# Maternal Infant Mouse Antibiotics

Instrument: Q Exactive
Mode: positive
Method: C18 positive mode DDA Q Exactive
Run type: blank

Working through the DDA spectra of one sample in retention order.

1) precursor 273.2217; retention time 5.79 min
85.065|999 <C5H9O+> / 255.211|505 <C19H27+ loss of H2O> / 199.148|453 <C15H19+ loss of C4H10O> /
171.117|220 <C13H15+> / 215.180|216 <C16H23+ loss of C3H6O> / 273.222|171 <C19H29O+ (precursor)> /
131.086|170 <C10H11+> / 159.117|119 <C12H15+> / 147.117|102 <C11H15+> /
133.101|100 <C10H13+> / 95.086|99 <C7H11+> / 185.133|94 <C14H17+ loss of C5H12O> /
91.892|92 / 200.152|87 / 256.215|87 /
119.086|79 <C9H11+> / 109.101|75 <C8H13+> / 231.211|71 <C17H27+ loss of C2H2O> /
107.086|69 <C8H11+> / 229.196|68 <C17H25+ loss of C2H4O> / 173.132|65 <C13H17+> /
90.977|64 / 143.086|64 <C11H11+> / 135.117|59 <C10H15+> /
69.070|56 <C5H9+> / 81.070|54 <C6H9+> / 105.070|53 <C8H9+> /
145.101|53 <C11H13+> / 121.101|52 <C9H13+> / 213.164|49 <C16H21+ loss of C3H8O> /
57.070|49 <C4H9+> / 93.070|48 <C7H9+> / 187.148|44 <C14H19+ loss of C5H10O> /
88.076|44 / 143.126|43 / 71.086|43 <C5H11+>
Annotation: The ion is C19H29O+. Confidence 1.00.

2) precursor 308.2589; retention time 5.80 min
85.065|999 <C5H9O+> / 113.060|448 <C6H9O2+> / 255.211|419 <C19H27+ loss of 2 H2O + NH3> /
273.222|266 <C19H29O+ loss of H2O + NH3> / 199.148|143 / 256.214|80 /
90.977|72 / 291.232|72 <C19H31O2+ loss of NH3> / 274.225|50 /
86.068|49 / 215.180|46 <C16H23+ loss of C3H11NO2> / 231.211|42 <C17H27+ loss of C2H7NO2> /
135.117|39 / 171.117|39 / 114.063|35 /
95.086|27 / 213.164|24 / 109.101|20 /
200.152|20 / 149.133|20
Annotation: Ion C19H34NO2+, likely [M+NH4]+ of C19H30O2; structure open. Confidence 0.95.
Ranked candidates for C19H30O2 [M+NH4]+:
- Androsterone, CC12CCC3C(CCC4CC(O)CCC43C)C1CCC2=O, p=0.11
- 3-Hydroxyandrostan-16-one, CC12CCC3C(CCC4CC(O)CCC43C)C1CC(=O)C2, p=0.11
- none of these, p=0.78

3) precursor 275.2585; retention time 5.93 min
89.060|999 / 57.070|620 <C4H9+> / 107.070|620 <C4H11O3+> /
71.086|513 <C5H11+> / 85.101|277 <C6H13+> / 91.892|80 /
157.050|64 / 59.050|51 <C3H7O+> / 90.063|43 /
70.964|40 / 146.936|39 / 104.107|39 /
72.089|39 / 96.990|37 / 94.107|36 /
130.052|34
Annotation: The ion is C16H35O3+. Confidence 1.00.

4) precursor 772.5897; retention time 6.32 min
184.074|999 <C5H15NO4P+> / 89.060|109 / 86.097|107 <C5H12N+> /
59.050|71 <C3H7O+> / 185.077|62 / 125.000|40 <C2H6O4P+> /
73.029|38 / 133.086|35 / 60.081|21 /
726.485|21
Annotation: The ion is C43H83NO8P+. Likely class: Glycerophospholipids. Confidence 1.00.

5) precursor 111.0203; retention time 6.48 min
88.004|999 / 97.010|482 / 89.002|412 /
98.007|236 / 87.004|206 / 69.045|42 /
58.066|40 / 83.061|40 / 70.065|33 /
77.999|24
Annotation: No confident match or formula.

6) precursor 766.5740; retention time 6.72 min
184.074|999 <C5H15NO4P+> / 86.097|127 <C5H12N+> / 89.060|109 /
59.050|98 <C3H7O+> / 125.000|52 <C2H6O4P+> / 133.086|51 /
73.029|43 <C3H5O2+> / 185.077|39 / 101.060|38 /
91.891|33 / 60.081|30 / 87.044|22 /
147.102|21
Annotation: Level 3: PC O-36:5 | C44H80NO7P | [M+H]+.
